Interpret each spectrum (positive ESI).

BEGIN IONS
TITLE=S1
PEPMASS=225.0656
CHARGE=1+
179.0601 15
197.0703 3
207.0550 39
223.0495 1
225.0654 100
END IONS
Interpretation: Ion formula C13H9N2O2+; adduct and structure open. Class: Diazanaphthalenes. It comes off at 194 s.

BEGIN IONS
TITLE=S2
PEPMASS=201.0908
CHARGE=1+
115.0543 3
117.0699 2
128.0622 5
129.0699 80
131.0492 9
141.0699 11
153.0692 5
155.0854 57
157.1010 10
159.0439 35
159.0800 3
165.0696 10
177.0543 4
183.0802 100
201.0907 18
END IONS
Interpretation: Ion formula C13H13O2+; adduct and structure open. It comes off at 194 s.

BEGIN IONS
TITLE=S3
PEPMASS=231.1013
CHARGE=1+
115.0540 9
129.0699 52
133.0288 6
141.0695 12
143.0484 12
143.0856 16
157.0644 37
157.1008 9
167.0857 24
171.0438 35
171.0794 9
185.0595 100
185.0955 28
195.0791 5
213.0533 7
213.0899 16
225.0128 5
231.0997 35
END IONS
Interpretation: Ion formula C14H15O3+; adduct and structure open. It comes off at 182 s.

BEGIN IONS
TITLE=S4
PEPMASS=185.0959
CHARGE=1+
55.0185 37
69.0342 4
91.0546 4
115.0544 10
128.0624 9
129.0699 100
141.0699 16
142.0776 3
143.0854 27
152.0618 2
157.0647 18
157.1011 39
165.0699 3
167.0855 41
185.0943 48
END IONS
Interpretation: Ion formula C13H13O+; adduct and structure open. It comes off at 191 s.

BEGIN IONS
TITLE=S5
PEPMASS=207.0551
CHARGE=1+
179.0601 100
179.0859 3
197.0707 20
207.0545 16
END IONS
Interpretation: C13H8N2O2, seen as [M+H-H2O]+; assigned to phenazine-1-carboxylic acid, O=C(O)c1cccc2nc3ccccc3nc12. It comes off at 179 s.
Candidates for C13H8N2O2 [M+H-H2O]+, with the chance of each: phenazine-1-carboxylic acid, O=C(O)c1cccc2nc3ccccc3nc12: 0.96; none of these: 0.04

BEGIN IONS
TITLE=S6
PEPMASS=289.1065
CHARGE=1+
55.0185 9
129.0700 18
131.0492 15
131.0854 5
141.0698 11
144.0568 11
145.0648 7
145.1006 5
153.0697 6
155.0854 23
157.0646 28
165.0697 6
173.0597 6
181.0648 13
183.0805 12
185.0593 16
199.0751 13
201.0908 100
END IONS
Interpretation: Ion formula C16H17O5+; adduct and structure open. It comes off at 189 s.

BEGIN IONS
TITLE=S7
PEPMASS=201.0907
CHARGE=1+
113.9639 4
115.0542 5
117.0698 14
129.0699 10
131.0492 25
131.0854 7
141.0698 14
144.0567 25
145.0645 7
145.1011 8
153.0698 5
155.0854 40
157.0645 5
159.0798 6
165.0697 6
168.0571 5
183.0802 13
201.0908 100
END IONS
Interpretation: Ion formula C13H13O2+; adduct and structure open. It comes off at 180 s.

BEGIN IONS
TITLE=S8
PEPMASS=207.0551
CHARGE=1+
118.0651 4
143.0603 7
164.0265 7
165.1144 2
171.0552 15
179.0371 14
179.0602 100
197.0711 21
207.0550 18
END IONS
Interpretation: C13H8N2O2, seen as [M+H-H2O]+; assigned to phenazine-1-carboxylic acid, O=C(O)c1cccc2nc3ccccc3nc12. It comes off at 168 s.
Candidates for C13H8N2O2 [M+H-H2O]+, with the chance of each: phenazine-1-carboxylic acid, O=C(O)c1cccc2nc3ccccc3nc12: 0.93; none of these: 0.07

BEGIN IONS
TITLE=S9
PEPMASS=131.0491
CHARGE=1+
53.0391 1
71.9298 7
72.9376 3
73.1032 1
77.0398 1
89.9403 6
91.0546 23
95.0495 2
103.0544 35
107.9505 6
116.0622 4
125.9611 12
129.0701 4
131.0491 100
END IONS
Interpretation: Ion formula C9H7O+; adduct and structure open. It comes off at 183 s.
Candidates for C9H8O2 [M+H-H2O]+, with the chance of each: Cinnamic acid, O=C(O)C=Cc1ccccc1: 0.30; none of these: 0.70

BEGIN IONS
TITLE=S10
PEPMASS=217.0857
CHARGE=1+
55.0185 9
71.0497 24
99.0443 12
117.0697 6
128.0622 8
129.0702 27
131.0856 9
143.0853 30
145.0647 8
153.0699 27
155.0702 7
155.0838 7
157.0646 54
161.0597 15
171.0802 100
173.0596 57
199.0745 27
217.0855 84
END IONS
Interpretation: Ion formula C13H13O3+; adduct and structure open. It comes off at 176 s.

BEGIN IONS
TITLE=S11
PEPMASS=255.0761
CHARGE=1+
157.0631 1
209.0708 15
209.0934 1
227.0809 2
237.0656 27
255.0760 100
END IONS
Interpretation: Likely formula C14H10N2O3 ([M+H]+, ion C14H11N2O3+). It comes off at 166 s.
Candidates for C14H10N2O3 [M+H]+, with the chance of each: 6-(hydroxymethyl)phenazine-1-carboxylic acid, O=C(O)c1cccc2nc3c(CO)cccc3nc12: 0.23; none of these: 0.77

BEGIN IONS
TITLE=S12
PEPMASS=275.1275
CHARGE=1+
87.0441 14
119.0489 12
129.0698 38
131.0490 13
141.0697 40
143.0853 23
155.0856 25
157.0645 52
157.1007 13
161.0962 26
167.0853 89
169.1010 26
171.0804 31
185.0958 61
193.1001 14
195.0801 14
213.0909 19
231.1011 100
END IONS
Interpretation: Ion formula C16H19O4+; adduct and structure open. It comes off at 177 s.

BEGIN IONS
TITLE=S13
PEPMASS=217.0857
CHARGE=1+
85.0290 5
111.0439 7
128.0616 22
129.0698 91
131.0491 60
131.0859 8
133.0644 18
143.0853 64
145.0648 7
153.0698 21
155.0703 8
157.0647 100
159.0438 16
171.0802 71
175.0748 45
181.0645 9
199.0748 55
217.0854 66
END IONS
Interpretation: Ion formula C13H13O3+; adduct and structure open. It comes off at 194 s.

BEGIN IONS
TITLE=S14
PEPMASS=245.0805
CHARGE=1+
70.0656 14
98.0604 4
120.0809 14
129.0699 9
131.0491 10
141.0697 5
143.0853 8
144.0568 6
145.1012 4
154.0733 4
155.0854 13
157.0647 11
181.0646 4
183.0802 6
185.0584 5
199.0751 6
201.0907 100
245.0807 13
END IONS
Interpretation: Level 4: C14H13O4+. It comes off at 181 s.

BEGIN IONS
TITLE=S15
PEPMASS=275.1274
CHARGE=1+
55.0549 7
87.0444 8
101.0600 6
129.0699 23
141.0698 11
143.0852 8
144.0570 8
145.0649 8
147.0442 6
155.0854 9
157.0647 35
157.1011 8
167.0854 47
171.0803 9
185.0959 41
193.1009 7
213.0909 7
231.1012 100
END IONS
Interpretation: Ion formula C16H19O4+; adduct and structure open. It comes off at 166 s.

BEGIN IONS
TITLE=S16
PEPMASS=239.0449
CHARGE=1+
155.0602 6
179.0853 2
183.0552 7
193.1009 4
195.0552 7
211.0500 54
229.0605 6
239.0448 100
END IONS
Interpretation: Ion formula C13H7N2O3+; adduct and structure open. It comes off at 178 s.
Candidates for C13H8N2O4 [M+H-H2O]+, with the chance of each: Phenacein, O=C(O)c1cc(O)cc2nc3c(O)cccc3nc12: 0.07; 2,9-dihydroxyphenazine-1-carboxylic acid, O=C(O)c1c(O)ccc2nc3cccc(O)c3nc12: 0.05; none of these: 0.88

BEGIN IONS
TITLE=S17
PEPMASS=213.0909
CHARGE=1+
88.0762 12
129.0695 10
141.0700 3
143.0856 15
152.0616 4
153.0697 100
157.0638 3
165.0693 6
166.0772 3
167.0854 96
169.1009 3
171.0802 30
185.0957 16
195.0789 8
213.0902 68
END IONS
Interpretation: Ion formula C14H13O2+; adduct and structure open. It comes off at 192 s.

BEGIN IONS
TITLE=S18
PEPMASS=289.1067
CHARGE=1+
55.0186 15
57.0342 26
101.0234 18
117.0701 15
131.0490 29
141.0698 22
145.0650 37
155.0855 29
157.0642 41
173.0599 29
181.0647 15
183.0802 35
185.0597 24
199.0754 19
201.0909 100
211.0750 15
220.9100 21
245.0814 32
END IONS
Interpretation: Ion formula C16H17O5+; adduct and structure open. It comes off at 178 s.

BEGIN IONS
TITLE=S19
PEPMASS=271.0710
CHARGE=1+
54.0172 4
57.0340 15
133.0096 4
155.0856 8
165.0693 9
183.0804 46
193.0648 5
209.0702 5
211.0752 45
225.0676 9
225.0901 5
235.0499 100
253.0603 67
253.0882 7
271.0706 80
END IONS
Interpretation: Likely formula C14H10N2O4 ([M+H]+, ion C14H11N2O4+). It comes off at 168 s.
Candidates for C14H10N2O4 [M+H]+, with the chance of each: 5,10-dihydrophenazine-1,6-dicarboxylic acid, O=C(O)c1cccc2c1Nc1cccc(C(=O)O)c1N2: 0.21; O=C(O)c1cccc2nc3c(CO)ccc(O)c3nc12: 0.05; none of these: 0.74

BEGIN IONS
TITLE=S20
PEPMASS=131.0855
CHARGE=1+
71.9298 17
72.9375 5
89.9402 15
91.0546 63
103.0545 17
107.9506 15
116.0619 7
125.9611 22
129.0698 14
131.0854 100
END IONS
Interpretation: Ion formula C10H11+; adduct and structure open. It comes off at 178 s.

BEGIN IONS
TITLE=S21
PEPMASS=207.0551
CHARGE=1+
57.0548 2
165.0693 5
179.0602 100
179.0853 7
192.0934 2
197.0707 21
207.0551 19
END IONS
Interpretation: C13H8N2O2, seen as [M+H-H2O]+; assigned to phenazine-1-carboxylic acid, O=C(O)c1cccc2nc3ccccc3nc12. It comes off at 184 s.
Candidates for C13H8N2O2 [M+H-H2O]+, with the chance of each: phenazine-1-carboxylic acid, O=C(O)c1cccc2nc3ccccc3nc12: 0.96; none of these: 0.04

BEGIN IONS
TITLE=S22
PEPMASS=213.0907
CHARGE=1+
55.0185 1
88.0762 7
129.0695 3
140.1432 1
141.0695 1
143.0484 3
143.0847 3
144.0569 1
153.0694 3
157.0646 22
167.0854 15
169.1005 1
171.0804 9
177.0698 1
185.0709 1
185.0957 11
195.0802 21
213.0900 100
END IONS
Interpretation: Ion formula C14H13O2+; adduct and structure open. It comes off at 174 s.

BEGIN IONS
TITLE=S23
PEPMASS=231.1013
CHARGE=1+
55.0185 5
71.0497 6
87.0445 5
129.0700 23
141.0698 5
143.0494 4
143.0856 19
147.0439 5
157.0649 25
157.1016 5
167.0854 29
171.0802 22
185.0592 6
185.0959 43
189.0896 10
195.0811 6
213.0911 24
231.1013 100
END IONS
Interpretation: Ion formula C14H15O3+; adduct and structure open. It comes off at 176 s.

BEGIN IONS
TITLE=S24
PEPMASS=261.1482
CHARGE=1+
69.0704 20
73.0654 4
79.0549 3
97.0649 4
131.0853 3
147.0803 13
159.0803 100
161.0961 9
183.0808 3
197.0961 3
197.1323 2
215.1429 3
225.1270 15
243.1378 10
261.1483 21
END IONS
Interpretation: Ion formula C16H21O3+; adduct and structure open. It comes off at 196 s.

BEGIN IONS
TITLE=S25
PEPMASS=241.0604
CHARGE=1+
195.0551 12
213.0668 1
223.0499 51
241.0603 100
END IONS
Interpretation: Ion formula C13H9N2O3+; adduct and structure open. It comes off at 187 s.

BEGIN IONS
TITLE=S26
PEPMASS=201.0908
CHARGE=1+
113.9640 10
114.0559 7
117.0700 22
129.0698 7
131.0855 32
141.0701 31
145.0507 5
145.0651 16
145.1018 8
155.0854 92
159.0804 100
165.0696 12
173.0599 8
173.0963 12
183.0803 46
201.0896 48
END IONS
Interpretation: Ion formula C13H13O2+; adduct and structure open. It comes off at 170 s.

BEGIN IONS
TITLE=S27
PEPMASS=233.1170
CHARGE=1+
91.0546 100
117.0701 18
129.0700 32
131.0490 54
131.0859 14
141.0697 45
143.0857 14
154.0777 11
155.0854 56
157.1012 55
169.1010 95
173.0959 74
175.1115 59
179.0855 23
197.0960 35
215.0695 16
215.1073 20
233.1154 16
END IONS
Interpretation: Ion formula C14H17O3+; adduct and structure open. It comes off at 185 s.

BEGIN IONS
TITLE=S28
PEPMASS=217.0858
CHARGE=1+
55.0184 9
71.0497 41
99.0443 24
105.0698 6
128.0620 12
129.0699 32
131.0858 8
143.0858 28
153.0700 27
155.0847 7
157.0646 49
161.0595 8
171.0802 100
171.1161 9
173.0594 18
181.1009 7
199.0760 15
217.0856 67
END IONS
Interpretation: Ion formula C13H13O3+; adduct and structure open. It comes off at 170 s.

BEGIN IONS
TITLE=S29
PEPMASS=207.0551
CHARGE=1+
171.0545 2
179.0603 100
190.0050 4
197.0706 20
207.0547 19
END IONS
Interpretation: C13H8N2O2, seen as [M+H-H2O]+; assigned to phenazine-1-carboxylic acid, O=C(O)c1cccc2nc3ccccc3nc12. It comes off at 174 s.
Candidates for C13H8N2O2 [M+H-H2O]+, with the chance of each: phenazine-1-carboxylic acid, O=C(O)c1cccc2nc3ccccc3nc12: 0.94; none of these: 0.06

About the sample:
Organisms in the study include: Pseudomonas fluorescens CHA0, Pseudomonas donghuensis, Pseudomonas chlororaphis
Acquired on: Q Exactive HF
Preparation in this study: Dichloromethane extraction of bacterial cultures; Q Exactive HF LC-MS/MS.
Sample: extract: dichloromethane
Project: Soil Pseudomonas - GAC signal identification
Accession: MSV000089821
